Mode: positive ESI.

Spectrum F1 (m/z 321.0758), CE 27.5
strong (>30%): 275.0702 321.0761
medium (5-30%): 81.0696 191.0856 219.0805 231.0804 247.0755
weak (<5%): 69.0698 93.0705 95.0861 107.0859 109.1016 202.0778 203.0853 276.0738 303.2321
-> Ion formula C19H13O5+; adduct and structure open. Estimated probability 1.00.
Peak formulas, by exact mass: m/z 191.0856 C15H11+; m/z 219.0805 C16H11O+; m/z 231.0804 C17H11O+ loss of C2H2O4; m/z 247.0755 C17H11O2+ loss of C2H2O3; m/z 275.0702 C18H11O3+ loss of CH2O2; m/z 321.0761 C19H13O5+ precursor

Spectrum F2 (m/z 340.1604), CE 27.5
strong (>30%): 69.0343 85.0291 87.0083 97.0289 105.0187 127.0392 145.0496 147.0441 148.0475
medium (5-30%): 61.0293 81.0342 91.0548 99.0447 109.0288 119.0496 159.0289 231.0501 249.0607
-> C13H26NO9+; most likely C13H22O9 as [M+NH4]+. No structure assigned. Estimated probability 0.97.
Peak formulas, by exact mass: m/z 61.0293 C2H5O2+; m/z 69.0343 C4H5O+; m/z 81.0342 C5H5O+; m/z 85.0291 C4H5O2+; m/z 87.0083 C3H3O3+; m/z 91.0548 C7H7+; m/z 97.0289 C5H5O2+; m/z 99.0447 C5H7O2+; m/z 105.0187 C3H5O4+; m/z 109.0288 C6H5O2+; m/z 119.0496 C8H7O+; m/z 127.0392 C6H7O3+; m/z 145.0496 C6H9O4+; m/z 147.0441 C9H7O2+; m/z 159.0289 C6H7O5+
Candidates for C13H22O9 [M+NH4]+, with the chance of each: CCCCOC1OC(COC(=O)CC(=O)O)C(O)C(O)C1O (in silico), p=0.11; CC(C)COC1OC(COC(=O)CC(=O)O)C(O)C(O)C1O (in silico), p=0.03; not listed, p=0.86

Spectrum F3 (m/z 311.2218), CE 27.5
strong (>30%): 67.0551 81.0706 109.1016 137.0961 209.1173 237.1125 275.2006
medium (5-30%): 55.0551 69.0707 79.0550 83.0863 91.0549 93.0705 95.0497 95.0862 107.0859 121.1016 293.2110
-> Ion formula C18H31O4+; adduct and structure open. Estimated probability 1.00.
Peak formulas, by exact mass: m/z 55.0551 C4H7+; m/z 67.0551 C5H7+; m/z 69.0707 C5H9+; m/z 79.0550 C6H7+; m/z 81.0706 C6H9+; m/z 83.0863 C6H11+; m/z 91.0549 C7H7+; m/z 93.0705 C7H9+; m/z 95.0497 C6H7O+; m/z 95.0862 C7H11+; m/z 107.0859 C8H11+; m/z 109.1016 C8H13+; m/z 121.1016 C9H13+; m/z 137.0961 C9H13O+; m/z 209.1173 C12H17O3+; m/z 275.2006 C18H27O2+ loss of 2 H2O; m/z 293.2110 C18H29O3+ loss of H2O

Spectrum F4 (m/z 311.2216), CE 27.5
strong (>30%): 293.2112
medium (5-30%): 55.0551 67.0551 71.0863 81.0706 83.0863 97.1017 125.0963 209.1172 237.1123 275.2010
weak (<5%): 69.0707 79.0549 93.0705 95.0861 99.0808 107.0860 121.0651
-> Ion formula C18H31O4+; adduct and structure open. Estimated probability 1.00.
Peak formulas, by exact mass: m/z 55.0551 C4H7+; m/z 67.0551 C5H7+; m/z 69.0707 C5H9+; m/z 71.0863 C5H11+; m/z 79.0549 C6H7+; m/z 81.0706 C6H9+; m/z 83.0863 C6H11+; m/z 97.1017 C7H13+; m/z 99.0808 C6H11O+; m/z 107.0860 C8H11+; m/z 121.0651 C8H9O+; m/z 125.0963 C8H13O+; m/z 209.1172 C12H17O3+; m/z 275.2010 C18H27O2+ loss of 2 H2O; m/z 293.2112 C18H29O3+ loss of H2O

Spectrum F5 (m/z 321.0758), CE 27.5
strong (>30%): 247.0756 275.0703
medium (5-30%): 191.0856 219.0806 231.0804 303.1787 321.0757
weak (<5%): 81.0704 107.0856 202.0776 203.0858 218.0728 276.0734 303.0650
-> Ion formula C19H13O5+; adduct and structure open. Estimated probability 1.00.
Peak formulas, by exact mass: m/z 191.0856 C15H11+; m/z 203.0858 C16H11+; m/z 219.0806 C16H11O+; m/z 231.0804 C17H11O+ loss of C2H2O4; m/z 247.0756 C17H11O2+ loss of C2H2O3; m/z 275.0703 C18H11O3+ loss of CH2O2; m/z 321.0757 C19H13O5+ precursor

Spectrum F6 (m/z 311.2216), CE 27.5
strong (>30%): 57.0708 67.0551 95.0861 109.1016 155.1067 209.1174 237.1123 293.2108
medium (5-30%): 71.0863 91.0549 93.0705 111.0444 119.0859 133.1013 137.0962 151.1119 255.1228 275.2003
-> Ion formula C18H31O4+; adduct and structure open. Estimated probability 0.99.
Peak formulas, by exact mass: m/z 57.0708 C4H9+; m/z 67.0551 C5H7+; m/z 71.0863 C5H11+; m/z 91.0549 C7H7+; m/z 93.0705 C7H9+; m/z 95.0861 C7H11+; m/z 109.1016 C8H13+; m/z 111.0444 C6H7O2+; m/z 119.0859 C9H11+; m/z 133.1013 C10H13+; m/z 137.0962 C9H13O+; m/z 151.1119 C10H15O+; m/z 155.1067 C9H15O2+; m/z 209.1174 C12H17O3+; m/z 275.2003 C18H27O2+ loss of 2 H2O; m/z 293.2108 C18H29O3+ loss of H2O

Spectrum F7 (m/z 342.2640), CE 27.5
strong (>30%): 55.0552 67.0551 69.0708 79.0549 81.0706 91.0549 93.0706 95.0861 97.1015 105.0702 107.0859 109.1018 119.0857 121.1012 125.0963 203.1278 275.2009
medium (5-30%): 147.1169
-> C19H36NO4+; most likely C19H32O4 as [M+NH4]+. No structure assigned. Estimated probability 0.97.
Peak formulas, by exact mass: m/z 55.0552 C4H7+; m/z 67.0551 C5H7+; m/z 69.0708 C5H9+; m/z 79.0549 C6H7+; m/z 81.0706 C6H9+; m/z 91.0549 C7H7+; m/z 93.0706 C7H9+; m/z 95.0861 C7H11+; m/z 97.1015 C7H13+; m/z 105.0702 C8H9+; m/z 107.0859 C8H11+; m/z 109.1018 C8H13+; m/z 119.0857 C9H11+; m/z 121.1012 C9H13+; m/z 125.0963 C8H13O+; m/z 147.1169 C11H15+; m/z 203.1278 C10H19O4+; m/z 275.2009 C18H27O2+ loss of CH9NO2

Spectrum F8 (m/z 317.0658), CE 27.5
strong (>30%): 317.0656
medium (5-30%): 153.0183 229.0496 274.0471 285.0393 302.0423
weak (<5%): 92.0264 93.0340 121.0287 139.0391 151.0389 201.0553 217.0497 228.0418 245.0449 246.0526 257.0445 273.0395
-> Ion formula C16H13O7+; adduct and structure open. Likely class: Flavonoids. Estimated probability 1.00.
Peak formulas, by exact mass: m/z 92.0264 C6H4O+•; m/z 93.0340 C6H5O+; m/z 121.0287 C7H5O2+; m/z 139.0391 C7H7O3+; m/z 151.0389 C8H7O3+; m/z 153.0183 C7H5O4+; m/z 201.0553 C12H9O3+; m/z 217.0497 C12H9O4+; m/z 228.0418 C13H8O4+•; m/z 229.0496 C13H9O4+ loss of C3H4O3; m/z 245.0449 C13H9O5+ loss of C3H4O2; m/z 246.0526 C13H10O5+•; m/z 257.0445 C14H9O5+ loss of C2H4O2; m/z 273.0395 C14H9O6+ loss of C2H4O; m/z 274.0471 C14H10O6+•; m/z 285.0393 C15H9O6+ loss of CH4O; m/z 302.0423 C15H10O7+•; m/z 317.0656 C16H13O7+ precursor

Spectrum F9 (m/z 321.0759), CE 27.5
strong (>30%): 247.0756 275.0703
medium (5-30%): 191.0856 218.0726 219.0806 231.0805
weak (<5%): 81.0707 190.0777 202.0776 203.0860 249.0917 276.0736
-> Ion formula C19H13O5+; adduct and structure open. Estimated probability 1.00.
Peak formulas, by exact mass: m/z 191.0856 C15H11+; m/z 219.0806 C16H11O+; m/z 231.0805 C17H11O+ loss of C2H2O4; m/z 247.0756 C17H11O2+ loss of C2H2O3; m/z 275.0703 C18H11O3+ loss of CH2O2

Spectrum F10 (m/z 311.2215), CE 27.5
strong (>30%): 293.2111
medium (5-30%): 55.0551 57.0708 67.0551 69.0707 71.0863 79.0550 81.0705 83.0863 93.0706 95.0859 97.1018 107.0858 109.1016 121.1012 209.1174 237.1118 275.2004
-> Ion formula C18H31O4+; adduct and structure open. Estimated probability 1.00.
Peak formulas, by exact mass: m/z 55.0551 C4H7+; m/z 57.0708 C4H9+; m/z 67.0551 C5H7+; m/z 69.0707 C5H9+; m/z 71.0863 C5H11+; m/z 79.0550 C6H7+; m/z 81.0705 C6H9+; m/z 83.0863 C6H11+; m/z 93.0706 C7H9+; m/z 95.0859 C7H11+; m/z 97.1018 C7H13+; m/z 107.0858 C8H11+; m/z 109.1016 C8H13+; m/z 121.1012 C9H13+; m/z 209.1174 C12H17O3+; m/z 275.2004 C18H27O2+ loss of 2 H2O; m/z 293.2111 C18H29O3+ loss of H2O

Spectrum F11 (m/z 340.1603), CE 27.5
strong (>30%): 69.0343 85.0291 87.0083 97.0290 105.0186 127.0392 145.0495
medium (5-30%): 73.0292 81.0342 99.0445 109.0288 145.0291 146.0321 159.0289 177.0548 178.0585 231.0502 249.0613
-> C13H26NO9+; most likely C13H22O9 as [M+NH4]+. No structure assigned. Estimated probability 0.97.
Peak formulas, by exact mass: m/z 69.0343 C4H5O+; m/z 73.0292 C3H5O2+; m/z 81.0342 C5H5O+; m/z 85.0291 C4H5O2+; m/z 87.0083 C3H3O3+; m/z 97.0290 C5H5O2+; m/z 99.0445 C5H7O2+; m/z 105.0186 C3H5O4+; m/z 109.0288 C6H5O2+; m/z 127.0392 C6H7O3+; m/z 145.0291 C9H5O2+; m/z 145.0495 C6H9O4+; m/z 159.0289 C6H7O5+; m/z 177.0548 C10H9O3+
Candidates for C13H22O9 [M+NH4]+, with the chance of each: CCCCOC1OC(COC(=O)CC(=O)O)C(O)C(O)C1O (in silico), p=0.11; CC(C)COC1OC(COC(=O)CC(=O)O)C(O)C(O)C1O (in silico), p=0.03; not listed, p=0.86

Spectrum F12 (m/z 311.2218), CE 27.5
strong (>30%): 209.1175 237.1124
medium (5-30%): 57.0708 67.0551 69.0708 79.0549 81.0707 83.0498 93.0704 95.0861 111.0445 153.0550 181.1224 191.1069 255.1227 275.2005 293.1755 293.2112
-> Ion formula C18H31O4+; adduct and structure open. Estimated probability 0.99.
Peak formulas, by exact mass: m/z 57.0708 C4H9+; m/z 67.0551 C5H7+; m/z 69.0708 C5H9+; m/z 79.0549 C6H7+; m/z 81.0707 C6H9+; m/z 83.0498 C5H7O+; m/z 93.0704 C7H9+; m/z 95.0861 C7H11+; m/z 111.0445 C6H7O2+; m/z 153.0550 C8H9O3+; m/z 181.1224 C11H17O2+; m/z 209.1175 C12H17O3+; m/z 275.2005 C18H27O2+ loss of 2 H2O; m/z 293.2112 C18H29O3+ loss of H2O

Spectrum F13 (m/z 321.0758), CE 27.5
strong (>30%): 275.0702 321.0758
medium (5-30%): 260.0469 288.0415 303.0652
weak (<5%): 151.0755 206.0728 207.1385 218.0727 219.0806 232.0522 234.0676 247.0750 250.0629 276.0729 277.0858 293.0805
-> Ion formula C19H13O5+; adduct and structure open. Estimated probability 0.99.
Peak formulas, by exact mass: m/z 247.0750 C17H11O2+ loss of C2H2O3; m/z 275.0702 C18H11O3+ loss of CH2O2; m/z 277.0858 C18H13O3+ loss of CO2; m/z 303.0652 C19H11O4+ loss of H2O; m/z 321.0758 C19H13O5+ precursor

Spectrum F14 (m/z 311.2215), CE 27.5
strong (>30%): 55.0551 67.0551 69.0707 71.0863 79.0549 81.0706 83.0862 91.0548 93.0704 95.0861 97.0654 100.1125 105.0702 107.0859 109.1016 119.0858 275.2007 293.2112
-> Ion formula C18H31O4+; adduct and structure open. Estimated probability 1.00.
Peak formulas, by exact mass: m/z 55.0551 C4H7+; m/z 67.0551 C5H7+; m/z 69.0707 C5H9+; m/z 71.0863 C5H11+; m/z 79.0549 C6H7+; m/z 81.0706 C6H9+; m/z 83.0862 C6H11+; m/z 91.0548 C7H7+; m/z 93.0704 C7H9+; m/z 95.0861 C7H11+; m/z 97.0654 C6H9O+; m/z 105.0702 C8H9+; m/z 107.0859 C8H11+; m/z 109.1016 C8H13+; m/z 119.0858 C9H11+; m/z 275.2007 C18H27O2+ loss of 2 H2O; m/z 293.2112 C18H29O3+ loss of H2O

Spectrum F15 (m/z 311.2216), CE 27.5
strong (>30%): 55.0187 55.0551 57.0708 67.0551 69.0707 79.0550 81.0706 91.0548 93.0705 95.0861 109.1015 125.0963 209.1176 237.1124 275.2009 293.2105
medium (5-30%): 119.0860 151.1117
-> Ion formula C18H31O4+; adduct and structure open. Estimated probability 1.00.
Peak formulas, by exact mass: m/z 55.0187 C3H3O+; m/z 55.0551 C4H7+; m/z 57.0708 C4H9+; m/z 67.0551 C5H7+; m/z 69.0707 C5H9+; m/z 79.0550 C6H7+; m/z 81.0706 C6H9+; m/z 91.0548 C7H7+; m/z 93.0705 C7H9+; m/z 95.0861 C7H11+; m/z 109.1015 C8H13+; m/z 119.0860 C9H11+; m/z 125.0963 C8H13O+; m/z 151.1117 C10H15O+; m/z 209.1176 C12H17O3+; m/z 275.2009 C18H27O2+ loss of 2 H2O

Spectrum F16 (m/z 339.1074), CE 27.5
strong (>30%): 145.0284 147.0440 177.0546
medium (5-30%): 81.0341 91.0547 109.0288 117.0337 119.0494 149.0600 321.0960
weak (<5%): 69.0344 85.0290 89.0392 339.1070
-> Ion formula C16H19O8+; adduct and structure open. Estimated probability 1.00.
Peak formulas, by exact mass: m/z 69.0344 C4H5O+; m/z 81.0341 C5H5O+; m/z 85.0290 C4H5O2+; m/z 89.0392 C7H5+; m/z 91.0547 C7H7+; m/z 109.0288 C6H5O2+; m/z 117.0337 C8H5O+; m/z 119.0494 C8H7O+; m/z 145.0284 C9H5O2+; m/z 147.0440 C9H7O2+; m/z 149.0600 C9H9O2+; m/z 177.0546 C10H9O3+; m/z 339.1070 C16H19O8+ precursor

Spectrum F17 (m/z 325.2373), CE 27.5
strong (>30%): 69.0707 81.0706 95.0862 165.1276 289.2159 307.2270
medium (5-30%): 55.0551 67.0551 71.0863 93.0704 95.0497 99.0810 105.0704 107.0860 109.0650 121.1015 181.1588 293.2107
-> C19H33O4+; most likely C19H32O4 as [M+H]+. No structure assigned. Estimated probability 0.91.
Peak formulas, by exact mass: m/z 55.0551 C4H7+; m/z 67.0551 C5H7+; m/z 69.0707 C5H9+; m/z 71.0863 C5H11+; m/z 81.0706 C6H9+; m/z 93.0704 C7H9+; m/z 95.0497 C6H7O+; m/z 95.0862 C7H11+; m/z 99.0810 C6H11O+; m/z 105.0704 C8H9+; m/z 107.0860 C8H11+; m/z 109.0650 C7H9O+; m/z 121.1015 C9H13+; m/z 165.1276 C11H17O+; m/z 181.1588 C12H21O+; m/z 289.2159 C19H29O2+ loss of 2 H2O; m/z 307.2270 C19H31O3+ loss of H2O

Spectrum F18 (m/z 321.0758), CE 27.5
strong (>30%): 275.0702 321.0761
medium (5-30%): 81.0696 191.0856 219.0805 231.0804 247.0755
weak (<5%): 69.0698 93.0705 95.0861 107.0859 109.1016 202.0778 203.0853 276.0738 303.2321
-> Ion formula C19H13O5+; adduct and structure open. Estimated probability 1.00.
Peak formulas, by exact mass: m/z 191.0856 C15H11+; m/z 219.0805 C16H11O+; m/z 231.0804 C17H11O+ loss of C2H2O4; m/z 247.0755 C17H11O2+ loss of C2H2O3; m/z 275.0702 C18H11O3+ loss of CH2O2; m/z 321.0761 C19H13O5+ precursor

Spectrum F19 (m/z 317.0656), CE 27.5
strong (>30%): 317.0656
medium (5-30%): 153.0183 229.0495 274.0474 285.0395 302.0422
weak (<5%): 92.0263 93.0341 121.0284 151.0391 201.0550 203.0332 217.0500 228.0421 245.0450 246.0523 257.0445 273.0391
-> Ion formula C16H13O7+; adduct and structure open. Estimated probability 1.00.
Peak formulas, by exact mass: m/z 92.0263 C6H4O+•; m/z 93.0341 C6H5O+; m/z 121.0284 C7H5O2+; m/z 151.0391 C8H7O3+; m/z 153.0183 C7H5O4+; m/z 201.0550 C12H9O3+; m/z 217.0500 C12H9O4+; m/z 228.0421 C13H8O4+•; m/z 229.0495 C13H9O4+ loss of C3H4O3; m/z 245.0450 C13H9O5+ loss of C3H4O2; m/z 246.0523 C13H10O5+•; m/z 257.0445 C14H9O5+ loss of C2H4O2; m/z 273.0391 C14H9O6+ loss of C2H4O; m/z 274.0474 C14H10O6+•; m/z 285.0395 C15H9O6+ loss of CH4O; m/z 302.0422 C15H10O7+•; m/z 317.0656 C16H13O7+ precursor

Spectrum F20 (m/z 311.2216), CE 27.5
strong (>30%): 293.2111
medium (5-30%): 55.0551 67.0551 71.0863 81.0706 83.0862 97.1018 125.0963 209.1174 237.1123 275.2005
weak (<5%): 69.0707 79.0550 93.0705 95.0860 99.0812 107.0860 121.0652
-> C18H31O4+; most likely C18H30O4 as [M+H]+. No structure assigned. Estimated probability 0.84.
Peak formulas, by exact mass: m/z 55.0551 C4H7+; m/z 67.0551 C5H7+; m/z 69.0707 C5H9+; m/z 71.0863 C5H11+; m/z 81.0706 C6H9+; m/z 83.0862 C6H11+; m/z 93.0705 C7H9+; m/z 95.0860 C7H11+; m/z 97.1018 C7H13+; m/z 99.0812 C6H11O+; m/z 107.0860 C8H11+; m/z 121.0652 C8H9O+; m/z 125.0963 C8H13O+; m/z 209.1174 C12H17O3+; m/z 275.2005 C18H27O2+ loss of 2 H2O; m/z 293.2111 C18H29O3+ loss of H2O

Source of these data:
Study organism: Musa balbisiana
Instrument: Q Exactive
Dataset: Reference metabolome of Musa balbisiana, several tissues, redundant spectra removed
